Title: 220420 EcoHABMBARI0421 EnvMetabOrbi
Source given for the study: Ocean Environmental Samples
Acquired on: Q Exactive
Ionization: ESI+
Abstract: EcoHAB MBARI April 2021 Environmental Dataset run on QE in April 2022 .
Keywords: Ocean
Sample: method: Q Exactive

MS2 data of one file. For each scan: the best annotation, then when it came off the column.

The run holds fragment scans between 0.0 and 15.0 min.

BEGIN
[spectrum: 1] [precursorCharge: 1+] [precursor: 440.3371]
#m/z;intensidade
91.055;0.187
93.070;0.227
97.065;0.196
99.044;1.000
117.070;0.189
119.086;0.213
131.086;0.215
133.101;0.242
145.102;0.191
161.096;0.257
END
Peaks explained: 161.096 C11H13O+, 133.101 C10H13+, 99.044 C5H7O2+, 93.070 C7H9+. Likely formula C25H42O5 ([M+NH4]+, ion C25H46NO5+). RT = 10.4 min

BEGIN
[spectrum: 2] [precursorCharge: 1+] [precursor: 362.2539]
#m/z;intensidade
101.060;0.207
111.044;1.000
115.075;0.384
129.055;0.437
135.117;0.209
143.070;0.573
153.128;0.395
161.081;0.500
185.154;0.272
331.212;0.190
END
Fragments: 161.081 C7H13O4+, 143.070 C7H11O3+, 111.044 C6H7O2+. Likely formula C18H32O6 ([M+NH4]+, ion C18H36NO6+). Likely class: Fatty Acyls. RT = 10.3 min

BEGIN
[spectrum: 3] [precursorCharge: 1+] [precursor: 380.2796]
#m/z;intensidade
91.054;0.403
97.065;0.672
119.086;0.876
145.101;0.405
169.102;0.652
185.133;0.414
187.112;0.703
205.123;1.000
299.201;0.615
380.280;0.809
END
The ion is C22H38NO4+. RT = 9.2 min

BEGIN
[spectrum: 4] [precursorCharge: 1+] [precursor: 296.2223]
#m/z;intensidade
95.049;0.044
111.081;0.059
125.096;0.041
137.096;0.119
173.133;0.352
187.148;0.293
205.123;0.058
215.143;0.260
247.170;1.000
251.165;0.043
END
Fragment formulas: 247.170 C16H23O2+, 187.148 C14H19+. Likely formula C17H26O3 ([M+NH4]+, ion C17H30NO3+). RT = 8.2 min

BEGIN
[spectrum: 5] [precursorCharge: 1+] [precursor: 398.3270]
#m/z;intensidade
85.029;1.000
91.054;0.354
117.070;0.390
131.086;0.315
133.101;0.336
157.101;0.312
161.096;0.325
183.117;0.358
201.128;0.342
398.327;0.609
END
Assigned ions: 201.128 C14H17O+, 183.117 C14H15+, 133.101 C10H13+, 117.070 C9H9+, 91.054 C7H7+, 85.029 C4H5O2+. Formula only (level 4): ion C23H44NO4+; adduct uncertain. RT = 9.7 min

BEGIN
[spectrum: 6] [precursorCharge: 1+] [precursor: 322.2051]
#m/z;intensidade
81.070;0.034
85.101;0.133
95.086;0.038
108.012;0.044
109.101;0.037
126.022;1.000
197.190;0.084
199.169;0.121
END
Likely formula C15H31NO4S ([M+H]+, ion C15H32NO4S+). RT = 9.6 min

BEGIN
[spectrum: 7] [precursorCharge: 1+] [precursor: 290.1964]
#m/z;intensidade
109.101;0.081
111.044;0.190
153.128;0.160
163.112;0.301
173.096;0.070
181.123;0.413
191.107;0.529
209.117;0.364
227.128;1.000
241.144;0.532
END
Peaks explained: 227.128 C12H19O4+, 191.107 C12H15O2+. Level 3: related to the [M+NH4]+ ion of 4-Oxododecanedioic acid, O=C(O)CCCCCCCC(=O)CCC(=O)O, with +C2H4 (+28.0313 Da). Likely C14H24O5, observed as [M+NH4]+. The link is tentative. RT = 9.1 min

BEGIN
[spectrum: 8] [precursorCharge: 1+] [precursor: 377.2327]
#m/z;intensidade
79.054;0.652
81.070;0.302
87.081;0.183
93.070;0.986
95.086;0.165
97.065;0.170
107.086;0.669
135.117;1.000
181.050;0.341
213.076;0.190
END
The ion is C22H33O5+. RT = 10.4 min

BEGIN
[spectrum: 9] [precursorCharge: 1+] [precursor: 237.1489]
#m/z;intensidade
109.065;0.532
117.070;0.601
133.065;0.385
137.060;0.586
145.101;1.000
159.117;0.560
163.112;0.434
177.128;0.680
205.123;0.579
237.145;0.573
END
Fragment formulas: 177.128 C12H17O+, 145.101 C11H13+, 117.070 C9H9+. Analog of Methyl jasmonate (CCC=CCC1C(=O)CCC1CC(=O)OC); mass difference +12.0000, +C. Likely C14H20O3, observed as [M+H]+. The formula is firmer than the structure. RT = 9.6 min

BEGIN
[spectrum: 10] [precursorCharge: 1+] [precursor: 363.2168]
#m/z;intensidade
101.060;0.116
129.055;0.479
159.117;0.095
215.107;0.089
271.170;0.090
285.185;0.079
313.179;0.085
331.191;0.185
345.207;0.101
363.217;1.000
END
Assigned ions: 331.191 C20H27O4+, 129.055 C6H9O3+. Likely formula C21H30O5 ([M+H]+, ion C21H31O5+). RT = 9.1 min

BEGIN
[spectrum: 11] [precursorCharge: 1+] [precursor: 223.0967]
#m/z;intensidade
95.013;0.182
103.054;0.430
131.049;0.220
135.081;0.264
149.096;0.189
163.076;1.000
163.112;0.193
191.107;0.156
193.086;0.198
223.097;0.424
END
Fragments: 163.076 C10H11O2+, 103.054 C8H7+. The ion is C12H15O4+. RT = 8.5 min

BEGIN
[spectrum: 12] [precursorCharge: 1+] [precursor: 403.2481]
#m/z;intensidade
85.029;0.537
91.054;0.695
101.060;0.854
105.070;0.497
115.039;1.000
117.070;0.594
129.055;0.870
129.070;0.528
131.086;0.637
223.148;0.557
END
Peaks explained: 129.055 C6H9O3+, 115.039 C5H7O3+, 101.060 C5H9O2+, 91.054 C7H7+. The ion is C24H35O5+. RT = 10.4 min

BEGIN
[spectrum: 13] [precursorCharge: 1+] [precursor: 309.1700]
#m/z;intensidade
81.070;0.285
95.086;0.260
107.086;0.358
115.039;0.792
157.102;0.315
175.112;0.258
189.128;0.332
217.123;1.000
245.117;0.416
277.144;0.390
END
Fragment formulas: 245.117 C15H17O3+, 217.123 C14H17O2+, 115.039 C5H7O3+. The ion is C17H25O5+. RT = 10.0 min

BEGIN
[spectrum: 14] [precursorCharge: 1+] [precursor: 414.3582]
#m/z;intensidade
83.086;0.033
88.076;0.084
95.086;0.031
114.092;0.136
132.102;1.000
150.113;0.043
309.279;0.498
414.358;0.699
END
Peaks explained: 309.279 C20H37O2+, 132.102 C6H14NO2+, 114.092 C6H12NO+, 88.076 C4H10NO+. The ion is C24H48NO4+. RT = 10.1 min

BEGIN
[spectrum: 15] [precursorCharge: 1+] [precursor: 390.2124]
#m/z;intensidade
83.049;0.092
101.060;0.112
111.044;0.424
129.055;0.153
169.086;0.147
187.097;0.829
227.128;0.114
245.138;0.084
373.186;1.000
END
Assigned ions: 373.186 C18H29O8+, 187.097 C9H15O4+, 129.055 C6H9O3+, 111.044 C6H7O2+. The ion is C18H32NO8+. RT = 9.0 min

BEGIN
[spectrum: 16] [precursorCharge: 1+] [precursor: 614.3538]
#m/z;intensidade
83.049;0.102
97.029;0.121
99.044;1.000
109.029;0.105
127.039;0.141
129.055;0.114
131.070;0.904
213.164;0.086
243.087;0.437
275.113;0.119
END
Fragment formulas: 243.087 C11H15O6+, 131.070 C6H11O3+, 99.044 C5H7O2+. Likely formula C31H48O11 ([M+NH4]+, ion C31H52NO11+). RT = 10.0 min

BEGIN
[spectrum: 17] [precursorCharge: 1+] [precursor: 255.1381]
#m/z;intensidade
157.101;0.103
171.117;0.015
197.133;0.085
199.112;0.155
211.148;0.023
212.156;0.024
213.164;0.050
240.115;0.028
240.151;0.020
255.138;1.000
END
The ion is C17H19O2+. RT = 10.4 min

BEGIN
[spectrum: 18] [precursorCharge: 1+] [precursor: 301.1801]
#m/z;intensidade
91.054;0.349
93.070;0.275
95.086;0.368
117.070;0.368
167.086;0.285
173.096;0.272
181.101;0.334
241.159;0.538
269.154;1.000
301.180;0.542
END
Assigned ions: 269.154 C18H21O2+, 241.159 C17H21O+, 181.101 C14H13+, 117.070 C9H9+, 95.086 C7H11+, 91.054 C7H7+. The ion is C19H25O3+. RT = 10.2 min

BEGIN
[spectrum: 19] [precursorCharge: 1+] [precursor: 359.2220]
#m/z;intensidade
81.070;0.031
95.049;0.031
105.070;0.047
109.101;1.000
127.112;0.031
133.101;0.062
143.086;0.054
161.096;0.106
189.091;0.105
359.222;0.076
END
Assigned ions: 189.091 C12H13O2+, 161.096 C11H13O+, 109.101 C8H13+. The ion is C22H31O4+. RT = 8.7 min

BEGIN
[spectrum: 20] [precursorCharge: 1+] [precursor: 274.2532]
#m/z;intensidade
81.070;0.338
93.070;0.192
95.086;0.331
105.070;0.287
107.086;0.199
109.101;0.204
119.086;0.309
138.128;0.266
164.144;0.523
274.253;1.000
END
Fragments: 164.144 C11H18N+, 138.128 C9H16N+, 119.086 C9H11+, 105.070 C8H9+, 95.086 C7H11+, 81.070 C6H9+. Likely formula C19H31N ([M+H]+, ion C19H32N+). RT = 8.8 min

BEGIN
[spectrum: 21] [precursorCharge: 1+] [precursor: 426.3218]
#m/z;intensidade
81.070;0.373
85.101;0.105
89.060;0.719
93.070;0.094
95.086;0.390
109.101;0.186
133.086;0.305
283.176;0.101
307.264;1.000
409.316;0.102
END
Assigned ions: 307.264 C20H35O2+, 109.101 C8H13+, 95.086 C7H11+, 93.070 C7H9+, 85.101 C6H13+, 81.070 C6H9+. Likely formula C24H40O5 ([M+NH4]+, ion C24H44NO5+). RT = 9.9 min

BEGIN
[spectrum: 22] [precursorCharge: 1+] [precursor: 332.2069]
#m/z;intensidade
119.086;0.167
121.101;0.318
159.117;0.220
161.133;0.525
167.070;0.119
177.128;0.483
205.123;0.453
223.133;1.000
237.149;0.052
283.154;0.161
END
Main product ions: 223.133 C13H19O3+, 177.128 C12H17O+, 161.133 C12H17+. The ion is C16H30NO6+. RT = 8.3 min

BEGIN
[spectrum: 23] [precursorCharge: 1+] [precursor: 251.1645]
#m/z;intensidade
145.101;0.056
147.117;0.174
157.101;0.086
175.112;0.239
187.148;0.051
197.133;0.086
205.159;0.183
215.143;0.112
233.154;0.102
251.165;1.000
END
Fragments: 233.154 C15H21O2+, 215.143 C15H19O+, 205.159 C14H21O+, 175.112 C12H15O+, 157.101 C12H13+, 147.117 C11H15+. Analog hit: Damsin | C=C1C(=O)OC2C1CCC(C)C1CCC(=O)C12C | [M+H]+ | delta +2.0157 | +H2. That gives C15H22O3 ([M+H]+). Most simply two more hydrogens (a reduced form), position undetermined. The formula is firmer than the structure. RT = 8.3 min

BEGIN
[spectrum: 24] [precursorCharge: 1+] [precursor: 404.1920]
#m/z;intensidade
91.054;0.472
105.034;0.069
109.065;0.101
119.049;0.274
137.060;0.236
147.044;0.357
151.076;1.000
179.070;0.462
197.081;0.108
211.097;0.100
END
Assigned ions: 179.070 C10H11O3+, 151.076 C9H11O2+, 147.044 C9H7O2+, 91.054 C7H7+. Likely formula C18H26O9 ([M+NH4]+, ion C18H30NO9+). RT = 8.9 min

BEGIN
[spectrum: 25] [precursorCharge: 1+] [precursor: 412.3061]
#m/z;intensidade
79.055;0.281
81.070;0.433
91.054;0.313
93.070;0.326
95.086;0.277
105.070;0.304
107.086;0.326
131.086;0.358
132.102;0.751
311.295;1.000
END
Main product ions: 311.295 C20H39O2+, 81.070 C6H9+. The ion is C23H42NO5+. RT = 9.9 min

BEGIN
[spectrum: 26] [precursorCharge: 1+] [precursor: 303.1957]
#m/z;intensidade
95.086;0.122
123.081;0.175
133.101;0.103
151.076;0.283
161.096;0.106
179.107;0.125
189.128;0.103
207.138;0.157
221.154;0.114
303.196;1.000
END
Fragment formulas: 151.076 C9H11O2+, 123.081 C8H11O+. The ion is C19H27O3+. RT = 9.5 min

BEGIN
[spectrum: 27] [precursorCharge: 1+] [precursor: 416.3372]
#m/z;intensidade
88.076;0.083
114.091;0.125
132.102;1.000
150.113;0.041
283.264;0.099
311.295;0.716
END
Fragment formulas: 311.295 C20H39O2+, 132.102 C6H14NO2+, 114.091 C6H12NO+. Tentative composition C23H46NO5+. RT = 10.3 min

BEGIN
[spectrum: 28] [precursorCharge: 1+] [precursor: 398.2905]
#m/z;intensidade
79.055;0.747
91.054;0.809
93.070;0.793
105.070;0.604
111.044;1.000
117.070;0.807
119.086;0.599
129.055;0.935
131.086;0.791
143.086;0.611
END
Main product ions: 129.055 C6H9O3+, 117.070 C9H9+, 111.044 C6H7O2+, 91.054 C7H7+. The ion is C22H40NO5+. RT = 9.6 min

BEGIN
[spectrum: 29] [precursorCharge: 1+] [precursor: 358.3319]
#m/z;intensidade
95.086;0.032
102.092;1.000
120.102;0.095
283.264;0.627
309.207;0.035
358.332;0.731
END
Assigned ions: 283.264 C18H35O2+, 120.102 C5H14NO2+, 102.092 C5H12NO+. Likely formula C21H43NO3 ([M+H]+, ion C21H44NO3+). RT = 10.1 min

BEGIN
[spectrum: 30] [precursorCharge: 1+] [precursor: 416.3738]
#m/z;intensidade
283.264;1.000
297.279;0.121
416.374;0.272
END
Fragments: 297.279 C19H37O2+, 283.264 C18H35O2+. Tentative composition C24H50NO4+. RT = 10.2 min

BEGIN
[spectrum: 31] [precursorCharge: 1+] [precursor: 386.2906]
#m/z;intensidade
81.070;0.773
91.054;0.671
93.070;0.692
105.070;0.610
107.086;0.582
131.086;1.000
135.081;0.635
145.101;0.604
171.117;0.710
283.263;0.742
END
Tentative composition C21H40NO5+. RT = 10.1 min

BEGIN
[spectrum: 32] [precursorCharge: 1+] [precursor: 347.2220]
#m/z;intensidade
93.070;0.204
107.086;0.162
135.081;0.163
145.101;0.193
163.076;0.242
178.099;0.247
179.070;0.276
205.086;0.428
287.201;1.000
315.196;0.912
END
Fragments: 315.196 C20H27O3+, 287.201 C19H27O2+. The ion is C21H31O4+. RT = 10.5 min

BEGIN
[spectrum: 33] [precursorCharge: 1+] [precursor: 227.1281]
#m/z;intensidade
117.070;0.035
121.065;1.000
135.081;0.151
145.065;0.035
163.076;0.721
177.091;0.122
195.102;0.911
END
Likely formula C12H18O4 ([M+H]+, ion C12H19O4+). RT = 8.6 min

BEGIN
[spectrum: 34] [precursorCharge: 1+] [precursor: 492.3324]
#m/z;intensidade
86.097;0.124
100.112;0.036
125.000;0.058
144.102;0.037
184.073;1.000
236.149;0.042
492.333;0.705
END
Main product ions: 236.149 C10H22NO5+, 86.097 C5H12N+. The ion is best explained as C28H46NO6+. RT = 9.3 min

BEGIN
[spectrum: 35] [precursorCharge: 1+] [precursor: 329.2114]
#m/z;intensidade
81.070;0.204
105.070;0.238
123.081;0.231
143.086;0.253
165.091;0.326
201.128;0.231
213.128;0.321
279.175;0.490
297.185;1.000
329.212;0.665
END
Fragments: 297.185 C20H25O2+, 279.175 C20H23O+, 213.128 C15H17O+, 165.091 C10H13O2+, 143.086 C11H11+, 105.070 C8H9+. The ion is C21H29O3+. RT = 10.5 min
